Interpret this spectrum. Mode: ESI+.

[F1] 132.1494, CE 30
(58.0659 13.5) C3H8N+ loss of C3H10N2|(69.0705 3.6)|(72.9377 33.9)|(75.0922 3.5)|(86.0607 2.4)|(86.0969 100.0) C5H12N+ loss of CH6N2|(87.0445 2.2)|(87.1002 4.3)|(88.0220 2.1)|(90.9481 15.3)|(98.0968 20.4)|(108.9585 4.2)|(113.9639 18.7)|(115.1232 25.4) C6H15N2+ loss of NH3|(132.1496 29.0) precursor
Interpretation: Ion C6H18N3+, likely [M+H]+ of C6H17N3; structure open. Likely class: Organonitrogen compounds. Estimated probability 0.91. Observed at 66 s.
Chance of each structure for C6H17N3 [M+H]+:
- Bis(3-aminopropyl)amine, NCCCNCCCN 0.39
- N'-(aminomethyl)pentane-1,5-diamine, NCCCCCNCN 0.05
- none of these 0.56

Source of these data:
Organism: Mus musculus
MS platform: Thermo Q Exactive Orbitrap
Method: positive mode
Strain: C57BL/6
Time: day 21 after surgery
Treatment: sham surgery
Material: kidney
Dataset: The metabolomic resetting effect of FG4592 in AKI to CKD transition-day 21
